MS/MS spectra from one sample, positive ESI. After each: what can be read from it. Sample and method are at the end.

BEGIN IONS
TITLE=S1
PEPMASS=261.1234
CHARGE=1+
261.1234 999 C14H17N2O3+ (precursor)
70.0653 925 C4H8N+ pyrrolinium (proline/pyrrolidine immonium)
136.0757 792 C8H10NO+ tyrosine immonium
107.0444 586 C2H7N2O3+
155.0815 204 C7H11N2O2+
233.1285 134 C13H17N2O2+ loss of CO
154.0737 125 C7H10N2O2+•
98.0557 122
113.0668 94
147.0441 66 C9H7O2+
197.1285 50
119.0466 49
188.1070 46 C12H14NO+ loss of C2H3NO2
91.0516 29
153.0659 17
164.0706 14
END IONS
C14H16N2O3, seen as [M+H]+. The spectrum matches cyclo(tyrosyl-prolyl), O=C1C(Cc2ccc(O)cc2)N=C(O)C2CCCN12 (MSI level 2). Elutes at 481 s.

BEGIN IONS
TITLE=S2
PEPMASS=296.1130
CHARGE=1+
134.0591 999 C8H8NO+
176.0706 564 C10H10NO2+
118.0617 253
148.0757 154 C9H10NO+
200.0706 144 C12H10NO2+ loss of C2H8O4
146.0600 131 C9H8NO+
120.0782 122
85.0272 121 C4H5O2+
97.0242 85
130.0642 68 C9H8N+
242.0811 49 C14H12NO3+ loss of 3 H2O
103.0337 39
172.0757 37
127.0371 36
69.0337 28
260.0915 28
86.0952 25
106.0604 22
END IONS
Likely formula C14H17NO6 ([M+H]+, ion C14H18NO6+). Elutes at 468 s.

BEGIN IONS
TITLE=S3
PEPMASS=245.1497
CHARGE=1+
86.0952 999 C5H12N+
128.1051 939
227.1389 919 C11H19N2O3+ loss of H2O
181.0971 892 C9H13N2O2+ loss of C2H8O2
185.1284 491 C9H17N2O2+ loss of C2H4O2
84.0796 307 C5H10N+
245.1495 210 C11H21N2O4+ (precursor)
168.1019 185 C9H14NO2+ loss of C2H7NO2
69.0701 183 C5H9+
70.0653 173 C4H8N+
72.0445 171 C3H6NO+
100.0349 155
182.0966 148
145.1335 141 C7H17N2O+
156.0808 134 C11H10N+ loss of H11NO4
125.0692 124
228.1019 106
72.0809 100 C4H10N+
END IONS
Likely formula C11H20N2O4 ([M+H]+, ion C11H21N2O4+). Likely class: Fatty Acyls. Elutes at 460 s.
Chance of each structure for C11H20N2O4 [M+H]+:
  CC(=O)NCCCCCNC(=O)CCC(=O)O (in silico): 22%
  none of these: 78%

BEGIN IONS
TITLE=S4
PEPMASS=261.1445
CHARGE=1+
86.0951 999 C5H12N+
132.1010 613 C6H14NO2+
84.0432 517 C4H6NO+
198.1124 145 C10H16NO3+ loss of CH5NO2
244.1179 142 C11H18NO5+ loss of NH3
130.0490 133 C5H8NO3+
261.1443 119 C11H21N2O5+ (precursor)
142.0499 43 C6H8NO3+
237.9083 38
229.1163 31
86.0588 28 C4H8NO+
102.0497 24
169.0860 23 C9H13O3+ loss of C2H8N2O2
70.0653 21
56.0499 17 C3H6N+
152.1070 17 C9H14NO+
114.0516 16
72.0809 15
END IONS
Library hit: gamma-Glutamylleucine; C11H20N2O5; [M+H]+; CC(C)CC(NC(=O)CCC(N)C(=O)O)C(=O)O. Isomers are not excluded. Class: Organic acids and derivatives / Carboxylic acids and derivatives. Elutes at 458 s.

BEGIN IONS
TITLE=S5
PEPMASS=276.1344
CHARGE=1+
120.0781 999
259.1077 452 C14H15N2O3+ loss of NH3
231.1127 429 C13H15N2O2+ loss of CH3NO
84.0432 279 C4H6NO+
186.0913 100 C12H12NO+ loss of C2H6N2O2
258.1599 34
276.1321 33 C14H18N3O3+ (precursor)
86.0951 19
208.8829 14
91.0516 13
203.1178 11
END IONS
The ion is C14H18N3O3+. Likely class: Carboxylic acids and derivatives. Elutes at 474 s.
Chance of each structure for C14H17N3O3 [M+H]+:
  Cyclo(S-Phe-S-Gln), NC(=O)CCC1NC(=O)C(Cc2ccccc2)NC1=O: 30%
  none of these: 70%

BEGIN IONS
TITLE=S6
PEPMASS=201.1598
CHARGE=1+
86.0952 999 C5H12N+
145.1336 789 C7H17N2O+ loss of C3H4O
201.1598 538 C10H21N2O2+ (precursor)
128.1051 522
142.1227 260 C8H16NO+ loss of C2H5NO
159.1492 221 C8H19N2O+ loss of C2H2O
72.0446 92 C3H6NO+
114.0881 91
131.1170 78 C6H15N2O+ loss of C4H6O
135.0906 69 C8H11N2+ loss of C2H10O2
183.1493 53 C10H19N2O+ loss of H2O
69.0701 50 C5H9+
72.0809 50 C4H10N+
86.0588 47 C4H8NO+
60.0447 39
109.0720 32
101.0546 27
57.0339 25
END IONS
Likely formula C10H20N2O2 ([M+H]+, ion C10H21N2O2+). Elutes at 482 s.
Chance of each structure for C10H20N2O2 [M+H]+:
  CCC(=O)NCCCCCNC(C)=O (in silico): 24%
  none of these: 76%

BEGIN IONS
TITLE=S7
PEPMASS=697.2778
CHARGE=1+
138.0550 999 C7H8NO2+
126.0531 546 C4H6N4O+•
204.0867 526 C8H14NO5+
148.0604 426 C5H10NO4+
84.0432 357 C4H6NO+
186.0761 257 C8H12NO4+
144.0656 244 C6H10NO3+
168.0655 233 C8H10NO3+
291.1185 118 C11H19N2O7+
329.1343 117
301.1394 112
96.0409 95
116.0672 69
130.0489 67 C5H8NO3+
102.0497 64
98.0557 62
222.0972 55 C8H16NO6+
476.1872 39
END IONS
Likely formula C27H44N4O17 ([M+H]+, ion C27H45N4O17+). Elutes at 437 s.
Chance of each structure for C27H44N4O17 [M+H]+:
  (NAG)(NAM)-Ae, CC(=O)NC1C(OC2C(CO)OC(O)C(NC(C)=O)C2OC(C)C(=O)NC(C)C(=O)NC(CCC(=O)O)C(=O)O)OC(CO)C(O)C1O: 49%
  none of these: 51%

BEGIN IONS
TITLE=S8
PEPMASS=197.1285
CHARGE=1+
197.1285 999 C10H17N2O2+ (precursor)
137.1074 247 C8H13N2+ loss of C2H4O2
109.0721 112
179.1179 73 C10H15N2O+ loss of H2O
138.1152 72
110.0799 54
151.0867 46 C8H11N2O+ loss of C2H6O
123.0890 18
138.0914 16 C8H12NO+ loss of C2H5NO
169.0972 14 C8H13N2O2+ loss of C2H4
162.0913 11 C10H12NO+ loss of H2O + NH3
110.0924 11
180.1020 10 C10H14NO2+ loss of NH3
136.1123 8
84.0796 8
151.1230 8
86.0952 8
110.0560 8
END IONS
Likely formula C10H16N2O2 ([M+H]+, ion C10H17N2O2+). Elutes at 482 s.

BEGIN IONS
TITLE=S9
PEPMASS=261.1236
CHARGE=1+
136.0757 999 C8H10NO+
70.0653 913 C4H8N+
261.1234 890 C14H17N2O3+ (precursor)
107.0444 393 C2H7N2O3+
98.0557 344
86.0952 325 C5H12N+
127.0847 185
155.0815 169 C7H11N2O2+
132.1010 111
128.0881 103
72.0809 99 C4H10N+
154.0737 95
84.0432 90 C4H6NO+
84.0796 87 C5H10N+
237.9084 81
113.0667 80
119.0466 77
233.1283 72 C13H17N2O2+ loss of CO
END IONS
[M+H]+ of C14H16N2O3: cyclo(tyrosyl-prolyl), O=C1NC(Cc2ccc(O)cc2)C(=O)N2CCCC12, or an isomer much like it. Elutes at 451 s.
Chance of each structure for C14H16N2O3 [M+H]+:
  cyclo(tyrosyl-prolyl), O=C1NC(Cc2ccc(O)cc2)C(=O)N2CCCC12: 47%
  none of these: 53%

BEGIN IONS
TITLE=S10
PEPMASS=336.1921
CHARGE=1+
336.1917 999 C17H26N3O4+ (precursor)
160.0393 715 C9H6NO2+
206.0812 666 C11H12NO3+
188.1757 543 C9H22N3O+
188.0706 374 C11H10NO2+
318.1812 338
114.0880 275
171.1491 195 C9H19N2O+
72.0809 171 C4H10N+
100.0713 147
149.0234 141 C8H5O3+
174.0550 95 C10H8NO2+
84.0796 88 C5H10N+
112.1080 75
198.1599 74 C10H20N3O+
86.0952 69 C5H12N+
70.0653 62 C4H8N+
148.0394 55 C8H6NO2+
END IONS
Likely formula C17H25N3O4 ([M+H]+, ion C17H26N3O4+). Likely class: Benzene and substituted derivatives. Elutes at 449 s.
Chance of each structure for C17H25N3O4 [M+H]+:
  CC(=O)NCCCCNCCCNC(=O)c1ccccc1C(=O)O (in silico): 20%
  none of these: 80%

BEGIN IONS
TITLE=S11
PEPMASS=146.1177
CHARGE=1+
72.0809 999 C4H10N+ loss of C3H6O2
86.0952 730 C5H12N+ loss of C2H4O2
73.0286 320 C3H5O2+ loss of C4H11N
118.0617 170
146.1176 170 C7H16NO2+ (precursor)
100.1078 157
69.0701 120 C5H9+ loss of C2H7NO2
74.0965 94 C4H12N+ loss of C3H4O2
119.0660 86
55.0547 78 C4H7+ loss of C3H9NO2
118.9647 74
128.1417 74
90.0313 68
128.0476 44
57.0702 43 C4H9+ loss of C3H7NO2
58.0655 37
59.9647 32
69.9484 29
END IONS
The ion is C7H16NO2+. Likely class: Carboxylic acids and derivatives. Elutes at 429 s.

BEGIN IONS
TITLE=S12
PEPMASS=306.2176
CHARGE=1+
306.2176 999 C17H28N3O2+ (precursor)
176.1070 598 C11H14NO+
100.0713 579
91.0516 76
190.1227 65 C12H16NO+
120.0782 51
72.0809 45 C4H10N+
114.0880 41
289.1912 33
72.0445 31 C3H6NO+
58.0655 28 C3H8N+
171.1491 11
288.2070 11
207.1491 10
112.1079 9
188.1754 9
148.0757 7
84.0796 7
END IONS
Likely formula C17H27N3O2 ([M+H]+, ion C17H28N3O2+). Likely class: Benzene and substituted derivatives. Elutes at 495 s.

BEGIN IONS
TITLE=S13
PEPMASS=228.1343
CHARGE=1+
211.1078 999 C10H15N2O3+ loss of NH3
141.1023 739 C7H13N2O+ loss of C3H5NO2
85.0384 189 C3H5N2O+
113.1032 188
169.0972 125 C8H13N2O2+ loss of C2H5NO
96.0773 71
113.0305 62
84.0796 56 C5H10N+
228.1344 44 C10H18N3O3+ (precursor)
73.0398 39
69.0701 36
86.0952 36
124.0740 24
196.1444 15
98.0921 12
72.0809 10
END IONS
Likely formula C10H17N3O3 ([M+H]+, ion C10H18N3O3+). Likely class: Carboxylic acids and derivatives. Elutes at 445 s.
Chance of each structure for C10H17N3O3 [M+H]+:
  Cordycedipeptide A, CCC(C)C1NC(=O)C(CC(N)=O)NC1=O: 36%
  CC(C)CC1NC(=O)C(CC(N)=O)NC1=O: 20%
  none of these: 44%

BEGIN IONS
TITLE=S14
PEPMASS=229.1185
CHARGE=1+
72.0809 999 C4H10N+
183.1129 989 C9H15N2O2+ loss of CH2O2
84.0432 538 C4H6NO+
211.1077 411 C10H15N2O3+ loss of H2O
138.0914 101 C8H12NO+ loss of C2H5NO3
155.1179 87 C8H15N2O+ loss of C2H2O3
86.0952 76 C5H12N+
55.0546 56 C4H7+
229.1183 44 C10H17N2O4+ (precursor)
116.0673 40
84.0796 33
70.0653 26
100.0713 22
212.1111 17
98.0922 15
197.1284 15
121.0622 14
102.0498 12
END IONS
Likely formula C10H16N2O4 ([M+H]+, ion C10H17N2O4+). Elutes at 450 s.
Chance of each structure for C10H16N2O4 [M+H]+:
  3-(3,6-dioxo-5-propan-2-ylpiperazin-2-yl)propanoic acid, CC(C)C1NC(=O)C(CCC(=O)O)NC1=O: 48%
  Pyroglutamylvaline, CC(C)C(NC(=O)C1CCC(=O)N1)C(=O)O: 8%
  none of these: 44%

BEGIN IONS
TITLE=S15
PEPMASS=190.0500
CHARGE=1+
162.0551 999 C9H8NO2+ loss of CO
190.0500 706 C10H8NO3+ (precursor)
130.0643 184
144.0809 104
167.0417 54
172.0758 50
176.0469 47
118.0617 37
107.0445 30
100.1077 14
166.9877 13
56.9652 11
70.0654 11
86.0952 10
END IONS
Likely formula C10H7NO3 ([M+H]+, ion C10H8NO3+). Elutes at 479 s.
Chance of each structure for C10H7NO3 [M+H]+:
  Kynurenic acid, O=C(O)c1cc(=O)c2ccccc2[nH]1: 34%
  8-hydroxy-2-quinolinecarboxylic acid, O=C(O)c1ccc2cccc(O)c2n1: 9%
  1-oxo-1,2-dihydroisoquinoline-3-carboxylic acid, O=C(O)c1cc2ccccc2c(O)n1: 4%
  none of these: 53%

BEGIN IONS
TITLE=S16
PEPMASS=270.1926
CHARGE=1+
270.1925 999 C12H24N5O2+ (precursor)
211.1442 694 C11H19N2O2+ loss of CH5N3
183.1493 328 C10H19N2O+ loss of C2H5N3O
98.0558 176
100.0713 120
243.1898 120
253.1660 106
86.0952 82 C5H12N+
166.1227 79 C10H16NO+
101.0739 57
138.1278 40 C9H16N+
141.1023 39 C7H13N2O+
70.0653 36 C4H8N+
150.1027 32 C8H12N3+
158.1369 31
114.0881 28
157.1337 28
60.0560 25
END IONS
Likely formula C12H23N5O2 ([M+H]+, ion C12H24N5O2+). Elutes at 440 s.
Chance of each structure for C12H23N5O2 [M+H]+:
  cyclo(L-Leu-Arg), CC(C)CC1NC(=O)C(CCCNC(=N)N)NC1=O: 44%
  CCC(C)C1NC(=O)C(CCCNC(=N)N)NC1=O (in silico): 7%
  none of these: 49%

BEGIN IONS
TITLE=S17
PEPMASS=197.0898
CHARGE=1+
72.0809 999 C4H10N+
70.0653 544 C4H8N+
98.0558 377
169.1336 266
124.1104 189
141.1386 89
154.0737 84
100.0713 73
84.0432 47 C4H6NO+
86.0952 32
55.0547 32
129.0640 22
180.1019 22
69.0701 15
197.0901 15 C7H14N2NaO3+ (precursor)
153.1387 14
127.0849 10
END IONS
Likely formula C7H14N2O3 ([M+Na]+, ion C7H14N2NaO3+). Likely class: Carboxylic acids and derivatives. This ion alone may not settle the call. Elutes at 497 s.

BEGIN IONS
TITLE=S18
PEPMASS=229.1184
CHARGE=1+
211.1077 999 C10H15N2O3+ loss of H2O
141.1022 838 C7H13N2O+ loss of C3H4O3
85.0384 295 C3H5N2O+
113.1032 284
169.0972 196 C8H13N2O2+ loss of C2H4O2
86.0952 190 C5H12N+
113.0304 141
96.0772 92
229.1184 88 C10H17N2O4+ (precursor)
100.0713 77
70.0653 76 C4H8N+
121.0622 75
84.0795 74 C5H10N+
69.0701 70 C5H9+
72.0809 65 C4H10N+
109.0721 56
201.1234 53 C9H17N2O3+ loss of CO
165.1387 47
END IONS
Likely formula C10H16N2O4 ([M+H]+, ion C10H17N2O4+). Likely class: Carboxylic acids and derivatives. Elutes at 476 s.
Chance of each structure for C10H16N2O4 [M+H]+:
  CC(C)CC1NC(=O)C(CC(=O)O)NC1=O: 17%
  2-(5-butan-2-yl-3,6-dioxopiperazin-2-yl)acetic acid, CCC(C)C1NC(=O)C(CC(=O)O)NC1=O (in silico): 4%
  none of these: 79%

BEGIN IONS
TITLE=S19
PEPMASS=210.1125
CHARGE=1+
210.1125 999 C11H16NO3+ (precursor)
192.1019 480 C11H14NO2+ loss of H2O
152.0707 340 C8H10NO2+ loss of C3H6O
139.0390 225 C7H7O3+ loss of C4H9N
84.0796 90 C5H10N+
109.0609 81
96.0773 79
85.0272 76 C4H5O2+
163.0754 68 C10H11O2+ loss of CH5NO
126.0895 68
167.0703 66 C9H11O3+ loss of C2H5N
168.1019 56 C9H14NO2+ loss of C2H2O
165.0911 50 C10H13O2+ loss of CH3NO
167.1067 48 C10H15O2+ loss of HNCO
193.0861 41 C11H13O3+ loss of NH3
81.0693 37 C6H9+
165.0547 31 C9H9O3+ loss of C2H7N
124.0740 24
END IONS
Likely formula C11H15NO3 ([M+H]+, ion C11H16NO3+). Likely class: Pyrans. Elutes at 463 s.

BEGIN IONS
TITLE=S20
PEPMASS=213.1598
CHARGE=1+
181.1335 999 C10H17N2O+ loss of CH4O
108.0396 626
84.0796 357 C5H10N+
164.1070 254 C10H14NO+ loss of CH7NO
82.0645 186 C5H8N+
213.1596 142 C11H21N2O2+ (precursor)
86.0952 59 C5H12N+
171.1126 45 C8H15N2O2+ loss of C3H6
146.0965 43 C10H12N+ loss of CH9NO2
111.0400 43
154.0863 42 C8H12NO2+ loss of C3H9N
112.0716 41
69.0700 40 C5H9+
70.0653 39
163.1228 37
96.0409 33
100.0713 29
72.0809 24
END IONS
The ion is C11H21N2O2+. Elutes at 453 s.

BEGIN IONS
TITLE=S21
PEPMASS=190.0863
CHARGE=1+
130.0642 999 C9H8N+ loss of C2H4O2
144.0808 652 C10H10N+ loss of CH2O2
172.0756 286 C11H10NO+ loss of H2O
118.0616 213
190.0862 146 C11H12NO2+ (precursor)
160.0756 41 C10H10NO+ loss of CH2O
143.0730 41
132.0627 35
73.0285 34
117.0664 27
132.0798 27
154.0650 17
131.0719 15
72.0809 13
131.0594 13
91.0515 12
55.0182 11
END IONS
Likely formula C11H11NO2 ([M+H]+, ion C11H12NO2+). Likely class: Indoles and derivatives. Elutes at 454 s.
Chance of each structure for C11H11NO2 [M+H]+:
  2-hydroxy-3-(1H-indol-3-yl)propanal, O=CC(O)Cc1c[nH]c2ccccc12: 16%
  2-hydroxy-3-(1H-indol-2-yl)propanal, O=CC(O)Cc1cc2ccccc2[nH]1: 5%
  none of these: 79%

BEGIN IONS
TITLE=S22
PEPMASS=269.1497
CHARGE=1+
237.1233 999 C12H17N2O3+ loss of CH4O
269.1494 423 C13H21N2O4+ (precursor)
222.0998 270 C11H14N2O3+•
204.0893 165 C11H12N2O2+•
191.1178 74 C11H15N2O+ loss of C2H6O3
206.1049 44
71.0493 40
219.1126 38
123.0651 32
100.0712 26
251.1388 23
205.0970 23
86.0951 23
159.0916 22
193.0971 18
209.0919 18
161.1073 18
192.1254 16
END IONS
Likely formula C13H20N2O4 ([M+H]+, ion C13H21N2O4+). Elutes at 453 s.

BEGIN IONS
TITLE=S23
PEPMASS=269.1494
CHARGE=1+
269.1495 999 C13H21N2O4+ (precursor)
234.1125 256 C13H16NO3+ loss of H2O + NH3
150.0550 237 C8H8NO2+
196.0605 227 C9H10NO4+ loss of C4H11N
177.0659 217
138.0550 202 C7H8NO2+
86.0952 184 C5H12N+
233.1285 140 C13H17N2O2+ loss of 2 H2O
166.0499 130 C8H8NO3+
206.1175 113 C12H16NO2+ loss of CH5NO2
178.0498 65
69.0701 60 C5H9+
251.1390 60 C13H19N2O3+ loss of H2O
84.0796 38 C5H10N+
67.0544 37 C5H7+
252.1232 35
139.0390 33 C7H7O3+
167.0339 32 C8H7O4+
END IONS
The ion is C13H21N2O4+. Elutes at 495 s.

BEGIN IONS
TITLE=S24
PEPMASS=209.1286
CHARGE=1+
209.1284 999 C11H17N2O2+ (precursor)
149.1074 463 C9H13N2+ loss of C2H4O2
191.1178 372 C11H15N2O+ loss of H2O
163.1229 14
END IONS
The ion is C11H17N2O2+. Elutes at 431 s.

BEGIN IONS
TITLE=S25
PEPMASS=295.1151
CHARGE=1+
136.0619 999 C5H6N5+
162.0411 485 C6H4N5O+
134.0802 196 C5H12NO3+
86.0952 156 C5H12N+
116.0672 61
192.1748 61
295.1152 34 C11H15N6O4+ (precursor)
74.0601 25
69.0701 21
56.0498 18
210.1853 18
135.1159 17
84.0796 17
119.0327 15
70.0653 12
223.1440 11
231.1126 11
124.1104 11
END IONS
Likely formula C11H14N6O4 ([M+H]+, ion C11H15N6O4+). Elutes at 498 s.
Chance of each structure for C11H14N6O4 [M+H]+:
  COC(=O)C(NC(=O)Nc1ncnc2nc[nH]c12)C(C)O (in silico): 21%
  none of these: 79%

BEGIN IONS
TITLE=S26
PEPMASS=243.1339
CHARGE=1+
86.0952 999 C5H12N+
197.1284 651 C10H17N2O2+ loss of CH2O2
84.0432 508 C4H6NO+
225.1233 334 C11H17N2O3+ loss of H2O
129.0639 72
141.0659 70 C6H9N2O2+
98.0921 31
84.0796 29
243.1342 18 C11H19N2O4+ (precursor)
152.1070 17
80.9066 14
69.0700 13
56.0499 13
169.1335 12
115.1196 11
END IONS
The ion is C11H19N2O4+. This ion alone may not settle the call. Elutes at 503 s.

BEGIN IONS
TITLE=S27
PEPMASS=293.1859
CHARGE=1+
157.1335 999 C8H17N2O+
98.0921 702
293.1858 404 C16H25N2O3+ (precursor)
84.0795 185 C5H10N+
86.0951 146 C5H12N+
131.0674 74
131.0594 70 C8H7N2+
180.1131 64
70.0653 57 C4H8N+
128.1050 51
130.0642 42 C9H8N+
148.1121 37
72.0809 37
114.0879 34
137.0458 32
72.0445 23
100.0712 21
152.0818 18
END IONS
The ion is C16H25N2O3+. Elutes at 494 s.

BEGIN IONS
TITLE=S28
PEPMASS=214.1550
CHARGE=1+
155.1179 999 C8H15N2O+ loss of C2H5NO
214.1550 557 C10H20N3O2+ (precursor)
141.0005 221
113.0668 219
172.1445 179 C8H18N3O+ loss of C2H2O
158.0271 158
53.0390 95 C4H5+
95.0457 67
114.0881 28
72.0809 27
57.0703 24
105.0402 23
81.0330 12
END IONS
Likely formula C10H19N3O2 ([M+H]+, ion C10H20N3O2+). Elutes at 480 s.
Chance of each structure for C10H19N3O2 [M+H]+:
  CC(=O)NCCCCN1CCCNC1=O (in silico): 13%
  none of these: 87%

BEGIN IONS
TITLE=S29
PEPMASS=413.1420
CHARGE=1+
136.0618 999 C5H6N5+
162.0410 596 C6H4N5O+
281.0993 540 C12H15N3O5+•
120.0629 99
86.0952 45 C5H12N+
84.0796 43 C5H10N+
100.0713 38
70.0653 35
268.1041 33
114.0880 24
283.1653 23
72.0809 21
328.2133 18
74.0602 15
102.0497 15
214.1212 13
413.1410 13 C15H21N6O8+ (precursor)
98.0922 12
END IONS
[M+H]+ of C15H20N6O8: N6-Threonylcarbamoyladenosine, CC(O)C(NC(=O)Nc1ncnc2c1ncn2C1OC(CO)C(O)C1O)C(=O)O, or an isomer much like it. Likely class: Purine nucleosides. Elutes at 479 s.
Chance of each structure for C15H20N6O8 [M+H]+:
  N6-Threonylcarbamoyladenosine, CC(O)C(NC(=O)Nc1ncnc2c1ncn2C1OC(CO)C(O)C1O)C(=O)O: 38%
  none of these: 62%

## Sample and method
Organism: Caenorhabditis elegans
Mass spectrometer: Q Exactive HF
Material: spent medium (exo-metabolome)
Genotype: cest-33 mutant
Method: positive ion mode
Title: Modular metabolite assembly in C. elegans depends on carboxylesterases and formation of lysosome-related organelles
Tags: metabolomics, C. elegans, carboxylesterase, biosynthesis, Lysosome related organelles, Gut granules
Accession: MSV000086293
